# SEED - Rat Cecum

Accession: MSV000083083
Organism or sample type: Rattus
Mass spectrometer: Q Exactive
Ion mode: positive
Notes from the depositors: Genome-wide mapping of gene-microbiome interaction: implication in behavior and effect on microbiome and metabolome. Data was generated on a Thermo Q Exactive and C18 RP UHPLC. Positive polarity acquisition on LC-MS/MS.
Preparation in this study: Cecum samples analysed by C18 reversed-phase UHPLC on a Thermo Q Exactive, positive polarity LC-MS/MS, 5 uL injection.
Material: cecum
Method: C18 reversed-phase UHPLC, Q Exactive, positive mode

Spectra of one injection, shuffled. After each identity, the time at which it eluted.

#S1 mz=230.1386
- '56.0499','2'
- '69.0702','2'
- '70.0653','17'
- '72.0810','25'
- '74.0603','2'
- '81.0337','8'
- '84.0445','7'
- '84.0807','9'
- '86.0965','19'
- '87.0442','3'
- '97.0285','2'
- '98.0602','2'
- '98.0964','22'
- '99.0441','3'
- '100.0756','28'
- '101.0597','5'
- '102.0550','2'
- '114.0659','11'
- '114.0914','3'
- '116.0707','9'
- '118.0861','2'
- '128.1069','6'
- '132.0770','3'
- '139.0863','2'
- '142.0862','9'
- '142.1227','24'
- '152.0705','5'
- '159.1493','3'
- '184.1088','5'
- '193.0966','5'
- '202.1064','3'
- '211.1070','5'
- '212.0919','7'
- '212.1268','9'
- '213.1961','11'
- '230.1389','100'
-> The ion is C11H20NO4+. (p = 0.93). tR 0.37 min.
Annotated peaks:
- 56.0499 C3H6N+ (C8H14O4 lost)
- 69.0702 C5H9+ (C6H11NO4 lost)
- 70.0653 C4H8N+ (C7H12O4 lost)
- 72.0810 C4H10N+ (C7H10O4 lost)
- 74.0603 C3H8NO+ (C8H12O3 lost)
- 81.0337 C5H5O+ (C6H15NO3 lost)
- 84.0445 C4H6NO+ (C7H14O3 lost)
- 84.0807 C5H10N+ (C6H10O4 lost)
- 86.0965 C5H12N+ (C6H8O4 lost)
- 87.0442 C4H7O2+ (C7H13NO2 lost)
- 97.0285 C5H5O2+ (C6H15NO2 lost)
- 98.0602 C5H8NO+ (C6H12O3 lost)
- 98.0964 C6H12N+ (C5H8O4 lost)
- 99.0441 C5H7O2+ (C6H13NO2 lost)
- 100.0756 C5H10NO+ (C6H10O3 lost)
- 101.0597 C5H9O2+ (C6H11NO2 lost)
- 102.0550 C4H8NO2+ (C7H12O2 lost)
- 114.0914 C6H12NO+ (C5H8O3 lost)
- 116.0707 C5H10NO2+ (C6H10O2 lost)
- 118.0861 C5H12NO2+ (C6H8O2 lost)
- 128.1069 C7H14NO+ (C4H6O3 lost)
- 142.0862 C7H12NO2+ (C4H8O2 lost)
- 142.1227 C8H16NO+ (C3H4O3 lost)
- 152.0705 C8H10NO2+ (C3H10O2 lost)
- 202.1064 C9H16NO4+ (C2H4 lost)
- 230.1389 C11H20NO4+ (precursor)

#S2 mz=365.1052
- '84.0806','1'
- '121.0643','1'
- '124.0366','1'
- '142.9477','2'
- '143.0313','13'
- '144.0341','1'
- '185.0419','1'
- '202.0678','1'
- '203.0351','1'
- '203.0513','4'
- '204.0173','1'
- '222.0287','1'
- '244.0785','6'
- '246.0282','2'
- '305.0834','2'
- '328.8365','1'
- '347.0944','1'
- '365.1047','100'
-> C12H22NaO11+; most likely C12H22O11 as [M+Na]+. No structure assigned. (p = 0.95). tR 0.29 min.
Chance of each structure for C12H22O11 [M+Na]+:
- 0.19 Kojibiose, O=CC(OC1OC(CO)C(O)C(O)C1O)C(O)C(O)C(O)CO
- 0.07 O=CC(OC(C=O)C(O)C(O)C(O)CO)C(O)C(O)C(O)CO
- 0.74 none of these
Annotated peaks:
- 121.0643 C8H9O+
- 143.0313 C4H8NaO4+
- 185.0419 C6H10NaO5+ (C6H12O6 lost)
- 305.0834 C10H18NaO9+ (C2H4O2 lost)
- 347.0944 C12H20NaO10+ (H2O lost)
- 365.1047 C12H22NaO11+ (precursor)

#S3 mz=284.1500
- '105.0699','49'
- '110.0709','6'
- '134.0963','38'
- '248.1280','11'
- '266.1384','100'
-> C14H22NO5+; most likely C14H21NO5 as [M+H]+. No structure assigned. (p = 0.98). tR 0.62 min.
Chance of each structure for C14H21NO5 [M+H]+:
- 0.14 3,4,5,6-tetrahydroxy-2-(2-phenylethylamino)hexanal, O=CC(NCCc1ccccc1)C(O)C(O)C(O)CO
- 0.05 OCC1OC(O)(CNCCc2ccccc2)C(O)C1O (in silico)
- 0.05 OC1COC(O)(CNCCc2ccccc2)C(O)C1O (in silico)
- 0.03 OCC1(O)OC(CNCCc2ccccc2)C(O)C1O
- 0.73 none of these
Annotated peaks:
- 105.0699 C8H9+ (C6H13NO5 lost)
- 134.0963 C9H12N+ (C5H10O5 lost)
- 248.1280 C14H18NO3+ (2 H2O lost)
- 266.1384 C14H20NO4+ (H2O lost)

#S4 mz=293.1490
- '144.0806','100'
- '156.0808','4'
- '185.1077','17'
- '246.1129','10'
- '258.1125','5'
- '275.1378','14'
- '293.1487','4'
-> C15H21N2O4+; most likely C15H20N2O4 as [M+H]+. No structure assigned. (p = 0.81). tR 1.62 min.
Chance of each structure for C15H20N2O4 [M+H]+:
- 0.08 2-[2-(1H-indol-3-yl)ethylamino]oxane-3,4,5-triol, OC1COC(NCCc2c[nH]c3ccccc23)C(O)C1O
- 0.08 OCC(O)C(O)C(O)C1NCCc2c1[nH]c1ccccc21 (in silico)
- 0.84 none of these
Annotated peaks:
- 144.0806 C10H10N+ (C5H11NO4 lost)
- 156.0808 C11H10N+ (C4H11NO4 lost)
- 185.1077 C12H13N2+ (C3H8O4 lost)
- 246.1129 C14H16NO3+ (CH5NO lost)
- 258.1125 C15H16NO3+ (H2O + NH3 lost)
- 275.1378 C15H19N2O3+ (H2O lost)
- 293.1487 C15H21N2O4+ (precursor)

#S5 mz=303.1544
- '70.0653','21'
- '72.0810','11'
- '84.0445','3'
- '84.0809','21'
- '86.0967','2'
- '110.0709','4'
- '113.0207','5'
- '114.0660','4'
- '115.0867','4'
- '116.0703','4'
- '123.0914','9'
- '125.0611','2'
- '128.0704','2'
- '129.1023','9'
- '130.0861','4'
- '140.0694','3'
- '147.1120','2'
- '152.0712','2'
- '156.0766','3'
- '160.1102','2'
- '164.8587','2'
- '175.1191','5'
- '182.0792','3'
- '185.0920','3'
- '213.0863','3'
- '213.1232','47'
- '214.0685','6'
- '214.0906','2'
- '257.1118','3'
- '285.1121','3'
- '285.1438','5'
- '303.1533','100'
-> The ion is C13H23N2O6+. Another ion of the same compound would help confirm this. (p = 0.94). tR 0.33 min.
Annotated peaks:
- 70.0653 C4H8N+
- 72.0810 C4H10N+
- 84.0445 C4H6NO+
- 84.0809 C5H10N+
- 86.0967 C5H12N+
- 115.0867 C5H11N2O+ (C8H12O5 lost)
- 116.0703 C5H10NO2+ (C8H13NO4 lost)
- 123.0914 C7H11N2+ (C6H12O6 lost)
- 128.0704 C6H10NO2+ (C7H13NO4 lost)
- 129.1023 C6H13N2O+ (C7H10O5 lost)
- 130.0861 C6H12NO2+ (C7H11NO4 lost)
- 147.1120 C6H15N2O2+ (C7H8O4 lost)
- 152.0712 C8H10NO2+ (C5H13NO4 lost)
- 185.0920 C8H13N2O3+ (C5H10O3 lost)
- 213.0863 C9H13N2O4+ (C4H10O2 lost)
- 213.1232 C10H17N2O3+ (C3H6O3 lost)
- 285.1438 C13H21N2O5+ (H2O lost)
- 303.1533 C13H23N2O6+ (precursor)

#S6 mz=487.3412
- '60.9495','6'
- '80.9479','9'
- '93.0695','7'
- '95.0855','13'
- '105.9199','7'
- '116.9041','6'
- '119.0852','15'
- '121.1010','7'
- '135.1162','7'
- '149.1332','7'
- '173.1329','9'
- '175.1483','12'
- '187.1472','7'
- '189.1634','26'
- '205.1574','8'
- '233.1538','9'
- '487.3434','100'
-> The ion is C30H47O5+. (p = 1.00). tR 4.77 min.
Annotated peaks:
- 93.0695 C7H9+
- 95.0855 C7H11+
- 119.0852 C9H11+
- 121.1010 C9H13+
- 135.1162 C10H15+
- 149.1332 C11H17+
- 173.1329 C13H17+
- 175.1483 C13H19+
- 187.1472 C14H19+
- 189.1634 C14H21+
- 233.1538 C15H21O2+
- 487.3434 C30H47O5+ (precursor)

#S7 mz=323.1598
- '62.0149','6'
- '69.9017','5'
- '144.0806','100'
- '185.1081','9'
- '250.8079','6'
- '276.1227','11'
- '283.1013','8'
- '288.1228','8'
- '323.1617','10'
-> C16H23N2O5+; most likely C16H22N2O5 as [M+H]+. No structure assigned. (p = 0.93). tR 1.05 min.
Chance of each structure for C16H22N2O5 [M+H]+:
- 0.07 OCC1OC(O)C(NCCc2c[nH]c3ccccc23)C(O)C1O (in silico)
- 0.06 NCCc1cn(C2OC(CO)C(O)C(O)C2O)c2ccccc12
- 0.03 OCC1OC(NCCc2c[nH]c3ccccc23)C(O)C(O)C1O (in silico)
- 0.84 none of these
Annotated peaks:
- 144.0806 C10H10N+ (C6H13NO5 lost)
- 185.1081 C12H13N2+ (C4H10O5 lost)
- 276.1227 C15H18NO4+ (CH5NO lost)
- 288.1228 C16H18NO4+ (H2O + NH3 lost)
- 323.1617 C16H23N2O5+ (precursor)

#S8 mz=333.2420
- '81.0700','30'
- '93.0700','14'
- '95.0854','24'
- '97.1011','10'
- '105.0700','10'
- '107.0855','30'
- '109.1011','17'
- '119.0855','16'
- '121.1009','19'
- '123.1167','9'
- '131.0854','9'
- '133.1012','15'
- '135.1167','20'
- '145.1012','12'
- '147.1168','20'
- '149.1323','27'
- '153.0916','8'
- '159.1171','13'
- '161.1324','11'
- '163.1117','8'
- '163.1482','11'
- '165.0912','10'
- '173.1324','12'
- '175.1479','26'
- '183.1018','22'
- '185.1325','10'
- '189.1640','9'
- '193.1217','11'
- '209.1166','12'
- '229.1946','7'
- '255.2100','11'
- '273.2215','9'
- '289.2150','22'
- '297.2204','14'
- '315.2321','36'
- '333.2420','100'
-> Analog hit: Deoxycholic acid | CC(CCC(=O)O)C1CCC2C3CCC4CC(O)CCC4(C)C3CC(O)C12C | [M+H-H2O]+ | delta -42.0470 | -C3H6. Ion formula C21H33O3+. The link is tentative. tR 4.25 min.
Annotated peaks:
- 81.0700 C6H9+
- 93.0700 C7H9+
- 95.0854 C7H11+
- 105.0700 C8H9+
- 107.0855 C8H11+
- 109.1011 C8H13+
- 119.0855 C9H11+
- 121.1009 C9H13+
- 123.1167 C9H15+
- 131.0854 C10H11+
- 133.1012 C10H13+
- 135.1167 C10H15+ (C11H18O3 lost)
- 145.1012 C11H13+ (C10H20O3 lost)
- 147.1168 C11H15+ (C10H18O3 lost)
- 149.1323 C11H17+ (C10H16O3 lost)
- 159.1171 C12H15+ (C9H18O3 lost)
- 161.1324 C12H17+ (C9H16O3 lost)
- 163.1482 C12H19+ (C9H14O3 lost)
- 173.1324 C13H17+ (C8H16O3 lost)
- 175.1479 C13H19+ (C8H14O3 lost)
- 185.1325 C14H17+ (C7H16O3 lost)
- 189.1640 C14H21+ (C7H12O3 lost)
- 193.1217 C12H17O2+ (C9H16O lost)
- 297.2204 C21H29O+ (2 H2O lost)
- 315.2321 C21H31O2+ (H2O lost)
- 333.2420 C21H33O3+ (precursor)

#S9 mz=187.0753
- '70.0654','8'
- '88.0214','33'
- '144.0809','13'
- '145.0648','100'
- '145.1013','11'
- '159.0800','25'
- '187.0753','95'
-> The ion is C12H11O2+. (p = 0.99). tR 3.26 min.
Annotated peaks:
- 145.0648 C10H9O+ (C2H2O lost)
- 159.0800 C11H11O+ (CO lost)
- 187.0753 C12H11O2+ (precursor)

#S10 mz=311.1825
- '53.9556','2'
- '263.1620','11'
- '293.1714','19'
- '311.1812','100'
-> The ion is C15H28NaO5+. (p = 0.96). tR 2.56 min.
Annotated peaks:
- 263.1620 C14H24NaO3+ (CH4O2 lost)
- 293.1714 C15H26NaO4+ (H2O lost)
- 311.1812 C15H28NaO5+ (precursor)

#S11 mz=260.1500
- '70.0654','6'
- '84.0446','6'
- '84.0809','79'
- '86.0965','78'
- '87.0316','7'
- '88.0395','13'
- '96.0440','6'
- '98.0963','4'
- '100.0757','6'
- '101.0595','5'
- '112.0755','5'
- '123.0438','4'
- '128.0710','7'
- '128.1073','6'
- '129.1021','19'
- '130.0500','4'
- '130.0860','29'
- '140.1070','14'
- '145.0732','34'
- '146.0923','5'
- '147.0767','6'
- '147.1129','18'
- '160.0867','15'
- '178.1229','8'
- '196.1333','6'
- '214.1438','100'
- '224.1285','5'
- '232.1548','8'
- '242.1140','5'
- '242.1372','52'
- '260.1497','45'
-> The ion is C12H22NO5+. Likely class: Carboxylic acids and derivatives. (p = 0.98). tR 0.48 min.
Annotated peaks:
- 70.0654 C4H8N+ (C8H14O5 lost)
- 84.0446 C4H6NO+ (C8H16O4 lost)
- 84.0809 C5H10N+ (C7H12O5 lost)
- 86.0965 C5H12N+ (C7H10O5 lost)
- 88.0395 C3H6NO2+ (C9H16O3 lost)
- 96.0440 C5H6NO+ (C7H16O4 lost)
- 98.0963 C6H12N+ (C6H10O5 lost)
- 100.0757 C5H10NO+ (C7H12O4 lost)
- 101.0595 C5H9O2+ (C7H13NO3 lost)
- 112.0755 C6H10NO+ (C6H12O4 lost)
- 123.0438 C7H7O2+ (C5H15NO3 lost)
- 128.0710 C6H10NO2+ (C6H12O3 lost)
- 128.1073 C7H14NO+ (C5H8O4 lost)
- 130.0500 C5H8NO3+ (C7H14O2 lost)
- 130.0860 C6H12NO2+ (C6H10O3 lost)
- 140.1070 C8H14NO+ (C4H8O4 lost)
- 178.1229 C11H16NO+ (CH6O4 lost)
- 196.1333 C11H18NO2+ (CH2O2 + H2O lost)
- 214.1438 C11H20NO3+ (CH2O2 lost)
- 224.1285 C12H18NO3+ (2 H2O lost)
- 232.1548 C11H22NO4+ (CO lost)
- 260.1497 C12H22NO5+ (precursor)

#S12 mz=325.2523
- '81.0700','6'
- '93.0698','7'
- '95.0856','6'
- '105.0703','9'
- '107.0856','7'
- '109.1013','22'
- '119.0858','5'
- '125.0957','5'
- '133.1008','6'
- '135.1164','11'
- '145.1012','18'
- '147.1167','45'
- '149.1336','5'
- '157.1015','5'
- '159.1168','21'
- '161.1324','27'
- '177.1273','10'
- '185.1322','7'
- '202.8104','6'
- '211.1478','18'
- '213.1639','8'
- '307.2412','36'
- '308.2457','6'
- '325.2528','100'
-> The ion is C23H33O+. (p = 0.98). tR 4.58 min.
Chance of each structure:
- 0.06 CC12CCC(O)CC1=CCC1C2CCC2(C)C1CC1CCCC(=O)C12 as [M+H-H2O]+
- 0.05 CC12CCC(O)CC1CCC1C2CCC23CC4CC4C(=O)C2CCC13 as [M+H-H2O]+
- 0.03 CC12CCC3C(C(=O)CC4CC(O)CCC43C)C1CCC2CCCC=O as [M+H-2H2O]+
- 0.86 none of these
Annotated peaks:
- 81.0700 C6H9+
- 93.0698 C7H9+
- 95.0856 C7H11+
- 105.0703 C8H9+
- 107.0856 C8H11+
- 109.1013 C8H13+
- 119.0858 C9H11+
- 125.0957 C8H13O+
- 133.1008 C10H13+ (C13H20O lost)
- 135.1164 C10H15+ (C13H18O lost)
- 145.1012 C11H13+ (C12H20O lost)
- 147.1167 C11H15+ (C12H18O lost)
- 157.1015 C12H13+ (C11H20O lost)
- 159.1168 C12H15+ (C11H18O lost)
- 161.1324 C12H17+ (C11H16O lost)
- 177.1273 C12H17O+ (C11H16 lost)
- 185.1322 C14H17+ (C9H16O lost)
- 211.1478 C16H19+ (C7H14O lost)
- 213.1639 C16H21+ (C7H12O lost)
- 307.2412 C23H31+ (H2O lost)
- 325.2528 C23H33O+ (precursor)

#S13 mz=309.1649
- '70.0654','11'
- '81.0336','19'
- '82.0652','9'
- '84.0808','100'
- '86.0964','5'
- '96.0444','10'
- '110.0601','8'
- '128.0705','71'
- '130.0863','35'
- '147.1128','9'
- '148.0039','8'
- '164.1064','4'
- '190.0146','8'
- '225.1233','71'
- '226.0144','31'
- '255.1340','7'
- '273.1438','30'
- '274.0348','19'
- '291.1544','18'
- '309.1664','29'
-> C12H25N2O7+; most likely C12H24N2O7 as [M+H]+. No structure assigned. (p = 0.92). tR 0.25 min.
Chance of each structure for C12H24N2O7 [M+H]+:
- 0.34 fructosyl-lysine, NC(CCCCNCC(=O)C(O)C(O)C(O)CO)C(=O)O
- 0.08 NC(CCCCNCC1(O)OCC(O)C(O)C1O)C(=O)O
- 0.05 NCCCCC(NCC(=O)C(O)C(O)C(O)CO)C(=O)O
- 0.05 e-Fructoselysine, NC(CCCCNCC1(O)OC(CO)C(O)C1O)C(=O)O
- 0.04 NCCCCC(NCC1(O)OC(CO)C(O)C1O)C(=O)O
- 0.44 none of these
Annotated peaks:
- 70.0654 C4H8N+
- 81.0336 C5H5O+
- 82.0652 C5H8N+
- 84.0808 C5H10N+
- 86.0964 C5H12N+
- 96.0444 C5H6NO+
- 110.0601 C6H8NO+ (C6H17NO6 lost)
- 128.0705 C6H10NO2+ (C6H15NO5 lost)
- 130.0863 C6H12NO2+ (C6H13NO5 lost)
- 147.1128 C6H15N2O2+ (C6H10O5 lost)
- 164.1064 C10H14NO+ (C2H11NO6 lost)
- 225.1233 C11H17N2O3+ (CH8O4 lost)
- 255.1340 C12H19N2O4+ (3 H2O lost)
- 273.1438 C12H21N2O5+ (2 H2O lost)
- 291.1544 C12H23N2O6+ (H2O lost)
- 309.1664 C12H25N2O7+ (precursor)

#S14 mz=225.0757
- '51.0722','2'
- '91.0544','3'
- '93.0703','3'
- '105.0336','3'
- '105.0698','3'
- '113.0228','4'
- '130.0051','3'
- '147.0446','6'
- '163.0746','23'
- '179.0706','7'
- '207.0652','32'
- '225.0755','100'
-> C11H13O5+; most likely C11H12O5 as [M+H]+. No structure assigned. (p = 0.95). tR 3.37 min.
Chance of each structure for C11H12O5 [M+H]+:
- 0.27 Multiforisin A, CC=Cc1oc(=O)c(CO)c(OC)c1C=O
- 0.13 Erinaceolactone F, COc1cc2c(c(O)c1CCO)COC2=O
- 0.60 none of these
Annotated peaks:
- 91.0544 C7H7+ (C4H6O5 lost)
- 93.0703 C7H9+ (C4H4O5 lost)
- 105.0336 C7H5O+ (C4H8O4 lost)
- 105.0698 C8H9+ (C3H4O5 lost)
- 113.0228 C5H5O3+ (C6H8O2 lost)
- 147.0446 C9H7O2+ (C2H6O3 lost)
- 163.0746 C10H11O2+ (CH2O3 lost)
- 179.0706 C10H11O3+ (CH2O2 lost)
- 207.0652 C11H11O4+ (H2O lost)
- 225.0755 C11H13O5+ (precursor)

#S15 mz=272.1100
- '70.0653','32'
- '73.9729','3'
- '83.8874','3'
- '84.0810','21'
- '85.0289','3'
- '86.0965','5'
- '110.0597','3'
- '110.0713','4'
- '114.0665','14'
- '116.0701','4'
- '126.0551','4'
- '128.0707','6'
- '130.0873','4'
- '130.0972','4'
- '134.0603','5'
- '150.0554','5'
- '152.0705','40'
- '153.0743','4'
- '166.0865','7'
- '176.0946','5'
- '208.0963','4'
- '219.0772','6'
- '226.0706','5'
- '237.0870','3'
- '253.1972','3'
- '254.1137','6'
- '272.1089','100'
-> The ion is C10H19NNaO6+. Another ion of the same compound would help confirm this. (p = 0.96). tR 0.42 min.
Annotated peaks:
- 70.0653 C4H8N+
- 84.0810 C5H10N+ (C5H9NaO6 lost)
- 85.0289 C4H5O2+ (C6H14NNaO4 lost)
- 86.0965 C5H12N+ (C5H7NaO6 lost)
- 110.0597 C6H8NO+ (C4H11NaO5 lost)
- 126.0551 C6H8NO2+ (C4H11NaO4 lost)
- 128.0707 C6H10NO2+ (C4H9NaO4 lost)
- 134.0603 C8H8NO+ (C2H11NaO5 lost)
- 150.0554 C8H8NO2+ (C2H11NaO4 lost)
- 152.0705 C8H10NO2+ (C2H9NaO4 lost)
- 166.0865 C9H12NO2+ (CH7NaO4 lost)
- 272.1089 C10H19NNaO6+ (precursor)

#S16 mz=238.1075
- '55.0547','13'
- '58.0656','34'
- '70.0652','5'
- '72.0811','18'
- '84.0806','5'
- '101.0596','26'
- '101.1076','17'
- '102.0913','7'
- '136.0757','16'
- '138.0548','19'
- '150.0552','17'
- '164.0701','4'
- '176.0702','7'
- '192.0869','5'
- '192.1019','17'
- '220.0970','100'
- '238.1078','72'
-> C12H16NO4+; most likely C12H15NO4 as [M+H]+. No structure assigned. (p = 0.90). tR 0.46 min.
Chance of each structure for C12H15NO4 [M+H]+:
- 0.15 4-(4-carboxybutylamino)benzoic acid, O=C(O)CCCCNc1ccc(C(=O)O)cc1
- 0.85 none of these
Annotated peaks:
- 55.0547 C4H7+ (C8H9NO4 lost)
- 58.0656 C3H8N+ (C9H8O4 lost)
- 70.0652 C4H8N+ (C8H8O4 lost)
- 72.0811 C4H10N+ (C8H6O4 lost)
- 84.0806 C5H10N+ (C7H6O4 lost)
- 101.0596 C5H9O2+ (C7H7NO2 lost)
- 102.0913 C5H12NO+ (C7H4O3 lost)
- 136.0757 C8H10NO+ (C4H6O3 lost)
- 138.0548 C7H8NO2+ (C5H8O2 lost)
- 150.0552 C8H8NO2+ (C4H8O2 lost)
- 164.0701 C9H10NO2+ (C3H6O2 lost)
- 176.0702 C10H10NO2+ (C2H6O2 lost)
- 192.1019 C11H14NO2+ (CH2O2 lost)
- 220.0970 C12H14NO3+ (H2O lost)
- 238.1078 C12H16NO4+ (precursor)
